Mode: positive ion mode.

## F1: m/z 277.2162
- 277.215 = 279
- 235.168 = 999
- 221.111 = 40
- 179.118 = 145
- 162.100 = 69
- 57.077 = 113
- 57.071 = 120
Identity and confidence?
Likely formula C18H28O2 ([M+H]+, ion C18H29O2+). (p = 0.93). Eluted at 5.6 min.
Assigned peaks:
57.071: C4H9+
235.168: C15H23O2+ (C3H6 lost)
277.215: precursor

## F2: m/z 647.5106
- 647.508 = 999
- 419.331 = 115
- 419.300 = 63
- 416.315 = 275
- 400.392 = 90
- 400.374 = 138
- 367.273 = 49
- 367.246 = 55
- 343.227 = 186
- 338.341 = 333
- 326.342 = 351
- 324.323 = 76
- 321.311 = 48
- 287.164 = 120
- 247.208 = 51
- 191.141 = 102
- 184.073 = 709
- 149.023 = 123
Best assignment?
Lipid: SM 30:1;O2 (C35H71N2O6P, [M+H]+). Eluted at 4.3 min.
Assigned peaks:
149.023: C8H5O3+
184.073: C5H15NO4P+
247.208: C17H27O+
287.164: C18H23O3+
326.342: C21H44NO+
338.341: C22H44NO+
367.273: C17H40N2O4P+
419.331: C23H48O4P+
647.508: precursor

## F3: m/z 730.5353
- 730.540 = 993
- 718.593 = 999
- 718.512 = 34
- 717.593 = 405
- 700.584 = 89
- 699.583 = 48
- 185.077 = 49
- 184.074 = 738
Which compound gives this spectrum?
Level 3: PC 32:2 | C40H76NO8P | [M+H]+. Eluted at 5.7 min.
Assigned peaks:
184.074: C5H15NO4P+
730.540: precursor

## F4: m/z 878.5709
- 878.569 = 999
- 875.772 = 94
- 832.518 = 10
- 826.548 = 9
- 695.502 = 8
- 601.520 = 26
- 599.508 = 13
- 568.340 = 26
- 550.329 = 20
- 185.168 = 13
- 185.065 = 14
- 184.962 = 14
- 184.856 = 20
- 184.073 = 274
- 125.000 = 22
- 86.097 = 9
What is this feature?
phosphatidylcholine; PC 44:12; C52H80NO8P; [M+H]+. Eluted at 5.4 min.
Assigned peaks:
125.000: C2H6O4P+
184.073: C5H15NO4P+
550.329: C30H49NO6P+
601.520: C39H69O4+
878.569: precursor

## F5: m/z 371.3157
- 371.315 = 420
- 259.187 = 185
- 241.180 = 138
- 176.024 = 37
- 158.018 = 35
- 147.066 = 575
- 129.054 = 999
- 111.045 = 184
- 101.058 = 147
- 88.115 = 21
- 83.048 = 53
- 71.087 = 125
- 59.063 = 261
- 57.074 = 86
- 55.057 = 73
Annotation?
The ion is C22H43O4+. Another ion of the same compound would help confirm this. (p = 0.91). Eluted at 4.2 min.
Assigned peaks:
111.045: C6H7O2+
129.054: C6H9O3+
147.066: C6H11O4+
241.180: C14H25O3+ (C8H18O lost)
371.315: precursor

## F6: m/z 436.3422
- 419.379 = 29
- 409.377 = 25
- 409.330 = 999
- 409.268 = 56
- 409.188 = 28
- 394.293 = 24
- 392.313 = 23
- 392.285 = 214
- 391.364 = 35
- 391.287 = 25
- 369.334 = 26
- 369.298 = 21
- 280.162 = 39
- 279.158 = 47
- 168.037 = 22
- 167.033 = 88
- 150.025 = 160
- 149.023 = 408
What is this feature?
The ion is C26H46NO4+. Likely class: Benzene and substituted derivatives. (p = 0.92). Eluted at 4.0 min.
Assigned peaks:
149.023: C8H5O3+
279.158: C16H23O4+ (C10H23N lost)
409.330: C25H45O4+ (HCN lost)
Structure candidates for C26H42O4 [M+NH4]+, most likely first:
Diisononyl phthalate, CC(C)CCCCCCOC(=O)c1ccccc1C(=O)OCCCCCCC(C)C, p=0.29
Dinonyl phthalate, CCCCCCCCCOC(=O)c1ccccc1C(=O)OCCCCCCCCC, p=0.08
Octyl decyl phthalate, CCCCCCCCCCOC(=O)c1ccccc1C(=O)OCCCCCCCC, p=0.07
bis(2-ethylheptyl) benzene-1,2-dicarboxylate, CCCCCC(CC)COC(=O)c1ccccc1C(=O)OCC(CC)CCCCC, p=0.05
2-octadecoxycarbonylbenzoic acid, CCCCCCCCCCCCCCCCCCOC(=O)c1ccccc1C(=O)O, p=0.04
other, p=0.47

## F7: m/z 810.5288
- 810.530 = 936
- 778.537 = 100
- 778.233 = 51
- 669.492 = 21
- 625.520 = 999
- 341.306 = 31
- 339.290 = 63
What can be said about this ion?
PS 38:5, C44H76NO10P, [M+H]+; phosphatidylserine by its class-specific fragments. Eluted at 5.5 min.
Assigned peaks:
339.290: C21H39O3+
810.530: precursor

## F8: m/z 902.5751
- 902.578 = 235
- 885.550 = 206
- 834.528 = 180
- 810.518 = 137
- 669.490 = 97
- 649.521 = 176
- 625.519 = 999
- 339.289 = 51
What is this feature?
Level 3: PI 38:5 | C47H81O13P | [M+NH4]+. Eluted at 5.4 min.
Assigned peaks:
339.289: C21H39O3+
810.518: C40H77NO13P+ (C7H8 lost)
834.528: C46H77NO10P+ (CH8O3 lost)
885.550: C47H82O13P+ (NH3 lost)
902.578: precursor

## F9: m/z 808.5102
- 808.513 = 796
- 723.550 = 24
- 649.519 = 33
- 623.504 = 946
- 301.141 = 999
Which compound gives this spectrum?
PS 38:6, C44H74NO10P, [M+H]+; phosphatidylserine by its class-specific fragments. Eluted at 5.2 min.
Assigned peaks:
301.141: C11H26O7P+
808.513: precursor

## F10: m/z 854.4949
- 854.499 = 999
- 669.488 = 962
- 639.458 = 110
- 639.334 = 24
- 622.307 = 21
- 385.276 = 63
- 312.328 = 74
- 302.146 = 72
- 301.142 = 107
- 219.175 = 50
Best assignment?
Fragments are those of a phosphatidylserine. Mass fits PS 42:11, C48H72NO10P, as [M+H]+. Eluted at 4.4 min.
Assigned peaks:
219.175: C15H23O+
312.328: C20H42NO+
385.276: C25H37O3+
854.499: precursor

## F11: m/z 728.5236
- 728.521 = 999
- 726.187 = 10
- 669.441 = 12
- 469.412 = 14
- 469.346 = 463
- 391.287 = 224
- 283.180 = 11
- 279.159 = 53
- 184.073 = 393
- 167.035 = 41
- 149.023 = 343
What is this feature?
Lipid: PC 32:3 (C40H74NO8P, [M+H]+). Sum composition; the individual chains are not resolved. Eluted at 5.4 min.
Assigned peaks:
149.023: C8H5O3+
184.073: C5H15NO4P+
279.159: C16H23O4+
391.287: C24H39O4+
469.346: C27H50O4P+
728.521: precursor

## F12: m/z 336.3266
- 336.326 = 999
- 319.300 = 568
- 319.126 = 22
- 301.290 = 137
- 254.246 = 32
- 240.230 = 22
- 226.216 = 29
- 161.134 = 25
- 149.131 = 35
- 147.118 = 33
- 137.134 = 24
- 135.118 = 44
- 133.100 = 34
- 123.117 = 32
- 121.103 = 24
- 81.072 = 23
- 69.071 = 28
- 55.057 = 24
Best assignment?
The ion is C22H42NO+. (p = 0.97). Eluted at 3.8 min.
Assigned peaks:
69.071: C5H9+
123.117: C9H15+
135.118: C10H15+
137.134: C10H17+ (C12H25NO lost)
147.118: C11H15+ (C11H27NO lost)
226.216: C14H28NO+ (C8H14 lost)
301.290: C22H37+ (H2O + NH3 lost)
319.300: C22H39O+ (NH3 lost)
336.326: precursor

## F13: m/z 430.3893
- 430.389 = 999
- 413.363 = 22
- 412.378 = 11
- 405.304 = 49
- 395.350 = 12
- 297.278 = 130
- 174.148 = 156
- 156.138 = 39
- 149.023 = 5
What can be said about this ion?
Likely formula C25H51NO4 ([M+H]+, ion C25H52NO4+). Likely class: Fatty Acyls. (p = 0.96). Eluted at 4.3 min.
Assigned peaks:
156.138: C9H18NO+
174.148: C9H20NO2+
297.278: C19H37O2+ (C6H15NO2 lost)
395.350: C25H47O3+ (H2O + NH3 lost)
412.378: C25H50NO3+ (H2O lost)
413.363: C25H49O4+ (NH3 lost)
430.389: precursor
Structure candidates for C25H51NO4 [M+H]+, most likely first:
CCCCCCCCCCCCCCCC(=O)OC(C)CN(CC(C)O)CC(C)O (in silico), p=0.17
other, p=0.83

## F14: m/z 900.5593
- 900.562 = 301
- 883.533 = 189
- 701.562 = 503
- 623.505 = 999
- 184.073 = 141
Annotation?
[M+NH4]+ of PI 38:6, C47H79O13P (rule-based lipid annotation). Eluted at 5.2 min.
Assigned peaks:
883.533: C47H80O13P+ (NH3 lost)
900.562: precursor

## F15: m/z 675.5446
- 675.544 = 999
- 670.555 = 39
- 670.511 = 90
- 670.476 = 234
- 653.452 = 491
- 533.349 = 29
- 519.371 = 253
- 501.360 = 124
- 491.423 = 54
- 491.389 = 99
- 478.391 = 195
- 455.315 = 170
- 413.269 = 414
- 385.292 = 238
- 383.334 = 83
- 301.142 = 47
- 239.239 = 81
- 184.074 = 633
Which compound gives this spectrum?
sphingomyelin; SM 32:1;O2; C37H75N2O6P; [M+H]+. Eluted at 5.1 min.
Assigned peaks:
184.074: C5H15NO4P+
491.389: C27H56O5P+ (C10H20N2O lost)
491.423: C28H60O4P+ (C9H16N2O2 lost)
675.544: precursor

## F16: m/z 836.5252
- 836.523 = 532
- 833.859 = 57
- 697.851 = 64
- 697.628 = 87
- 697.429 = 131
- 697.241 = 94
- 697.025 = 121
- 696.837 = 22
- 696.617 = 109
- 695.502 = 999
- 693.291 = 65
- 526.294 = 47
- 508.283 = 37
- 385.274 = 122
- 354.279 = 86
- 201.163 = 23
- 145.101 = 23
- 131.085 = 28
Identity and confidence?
PE 44:12, C49H74NO8P, [M+H]+; phosphatidylethanolamine by its class-specific fragments. Eluted at 5.6 min.

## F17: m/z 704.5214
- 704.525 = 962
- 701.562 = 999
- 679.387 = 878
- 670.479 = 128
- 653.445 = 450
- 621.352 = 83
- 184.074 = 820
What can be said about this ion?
phosphatidylcholine; PC 30:1; C38H74NO8P; [M+H]+. Eluted at 5.3 min.
Assigned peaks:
184.074: C5H15NO4P+
670.479: C37H69NO7P+ (CH6O lost)
704.525: precursor

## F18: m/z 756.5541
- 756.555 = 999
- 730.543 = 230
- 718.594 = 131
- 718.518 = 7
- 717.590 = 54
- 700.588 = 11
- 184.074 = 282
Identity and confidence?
PC 34:3, C42H78NO8P, [M+H]+; phosphatidylcholine by its class-specific fragments. Eluted at 5.7 min.
Assigned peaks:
184.074: C5H15NO4P+
730.543: C40H77NO8P+ (C2H2 lost)
756.555: precursor

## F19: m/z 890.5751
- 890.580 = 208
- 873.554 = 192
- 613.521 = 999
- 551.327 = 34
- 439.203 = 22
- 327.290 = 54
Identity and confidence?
[M+NH4]+ of PI 37:4, C46H81O13P (rule-based lipid annotation). Eluted at 5.6 min.
Assigned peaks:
327.290: C20H39O3+
613.521: C40H69O4+
873.554: C46H82O13P+ (NH3 lost)
890.580: precursor

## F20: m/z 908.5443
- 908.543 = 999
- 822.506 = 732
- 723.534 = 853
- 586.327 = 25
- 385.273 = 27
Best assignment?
Level 3: PS 46:12 | C52H78NO10P | [M+H]+. Eluted at 5.3 min.
Assigned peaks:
822.506: C48H73NO8P+ (C4H6O2 lost)
908.543: precursor

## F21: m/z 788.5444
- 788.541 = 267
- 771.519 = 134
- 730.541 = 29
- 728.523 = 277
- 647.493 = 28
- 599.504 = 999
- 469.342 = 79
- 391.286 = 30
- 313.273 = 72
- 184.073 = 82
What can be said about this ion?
The ion is C42H79NO10P+. Likely class: Glycerophospholipids. (p = 0.93). Eluted at 5.4 min.
Assigned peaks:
184.073: C5H15NO4P+
313.273: C19H37O3+
469.342: C27H50O4P+
599.504: C39H67O4+ (C3H12NO6P lost)
728.523: C40H75NO8P+ (C2H4O2 lost)
771.519: C42H76O10P+ (NH3 lost)
788.541: precursor

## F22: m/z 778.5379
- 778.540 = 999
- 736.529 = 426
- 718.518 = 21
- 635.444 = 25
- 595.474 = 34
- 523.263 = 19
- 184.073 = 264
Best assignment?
Fragments are those of a phosphatidylcholine. Mass fits PC 36:6, C44H76NO8P, as [M+H]+. Eluted at 5.3 min.
Assigned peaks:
184.073: C5H15NO4P+
635.444: C37H64O6P+ (C7H13NO2 lost)
718.518: C42H73NO6P+ (C2H4O2 lost)
736.529: C42H75NO7P+ (C2H2O lost)
778.540: precursor

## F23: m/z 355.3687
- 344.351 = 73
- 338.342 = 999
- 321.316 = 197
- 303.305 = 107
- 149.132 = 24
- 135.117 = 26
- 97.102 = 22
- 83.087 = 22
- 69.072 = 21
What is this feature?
The ion is C22H47N2O+. (p = 0.97). Eluted at 4.5 min.
Assigned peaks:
338.342: C22H44NO+ (NH3 lost)

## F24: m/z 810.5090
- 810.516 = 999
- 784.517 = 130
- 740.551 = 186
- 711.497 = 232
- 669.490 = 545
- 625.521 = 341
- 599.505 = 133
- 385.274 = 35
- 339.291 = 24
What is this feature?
Level 3: PE 42:11 | C47H72NO8P | [M+H]+. Sum composition; the individual chains are not resolved. Eluted at 5.4 min.
Assigned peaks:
339.291: C21H39O3+
599.505: C39H67O4+
625.521: C41H69O4+ (C6H4NO4P lost)
669.490: C45H65O4+ (C2H8NO4P lost)
711.497: C47H67O5+ (H6NO3P lost)
810.516: precursor

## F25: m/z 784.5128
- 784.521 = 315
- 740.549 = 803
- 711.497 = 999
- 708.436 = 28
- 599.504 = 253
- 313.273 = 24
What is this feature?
The ion is C42H75NO10P+. Likely class: Glycerophospholipids. (p = 0.92). Eluted at 5.3 min.
Assigned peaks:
599.504: C39H67O4+ (C3H8NO6P lost)
711.497: C40H72O8P+ (C2H3NO2 lost)
784.521: precursor

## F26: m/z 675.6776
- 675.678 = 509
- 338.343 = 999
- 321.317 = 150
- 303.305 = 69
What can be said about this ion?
The ion is C44H87N2O2+. Likely class: Fatty Acyls. (p = 0.98). Eluted at 4.4 min.
Assigned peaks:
303.305: C22H39+
321.317: C22H41O+
338.343: C22H44NO+
675.678: precursor

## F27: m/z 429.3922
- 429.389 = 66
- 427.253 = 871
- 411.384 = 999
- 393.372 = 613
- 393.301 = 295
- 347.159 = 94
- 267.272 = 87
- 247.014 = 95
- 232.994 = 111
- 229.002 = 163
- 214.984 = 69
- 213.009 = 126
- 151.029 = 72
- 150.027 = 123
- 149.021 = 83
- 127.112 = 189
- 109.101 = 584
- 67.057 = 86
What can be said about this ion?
Likely formula C26H52O4 ([M+H]+, ion C26H53O4+). (p = 0.94). Eluted at 4.6 min.
Assigned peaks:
109.101: C8H13+
127.112: C8H15O+
393.372: C26H49O2+ (2 H2O lost)
411.384: C26H51O3+ (H2O lost)

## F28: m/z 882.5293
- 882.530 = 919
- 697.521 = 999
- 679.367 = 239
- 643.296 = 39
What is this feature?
Lipid: PS 44:11 (C50H76NO10P, [M+H]+). Eluted at 4.9 min.
Assigned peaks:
679.367: C39H54NO7P+•
882.530: precursor

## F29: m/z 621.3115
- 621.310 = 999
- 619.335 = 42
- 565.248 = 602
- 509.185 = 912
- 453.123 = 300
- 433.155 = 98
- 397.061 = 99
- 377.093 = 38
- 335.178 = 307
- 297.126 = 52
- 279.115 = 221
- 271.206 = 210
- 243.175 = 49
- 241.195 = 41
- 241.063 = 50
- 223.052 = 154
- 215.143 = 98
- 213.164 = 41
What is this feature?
Likely formula C33H50O7P2 ([M+H]+, ion C33H51O7P2+). Likely class: Benzene and substituted derivatives. (p = 0.96). Eluted at 4.6 min.
Assigned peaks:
213.164: C16H21+
215.143: C15H19O+
223.052: C11H12O3P+
241.063: C11H14O4P+
241.195: C18H25+
243.175: C17H23O+
271.206: C19H27O+
279.115: C15H20O3P+
377.093: C15H23O7P2+
397.061: C17H19O7P2+
433.155: C19H31O7P2+ (C14H20 lost)
453.123: C21H27O7P2+ (C12H24 lost)
509.185: C25H35O7P2+ (C8H16 lost)
565.248: C29H43O7P2+ (C4H8 lost)
621.310: precursor
Structure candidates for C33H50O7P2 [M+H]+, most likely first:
CC(C)(C)c1ccc(OP2OCC3(CO2)COP(=O)(Oc2ccc(C(C)(C)C)cc2C(C)(C)C)OC3)c(C(C)(C)C)c1, p=0.30
CC(C)(C)c1ccc(OP2(=O)OCC3(CO2)COP(=O)(c2ccc(C(C)(C)C)cc2C(C)(C)C)OC3)c(C(C)(C)C)c1 (in silico), p=0.04
other, p=0.66

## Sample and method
Run type: pooled QC
Study: Metabolomics Workbench ST000682 - GNPS - Retinal tissue knockout to study efflux of cholesterol (AGCA1/G1 double KO - TY and LysM cre) - part II
Keywords: Metabolomics Workbench, ST000682, MS analysis
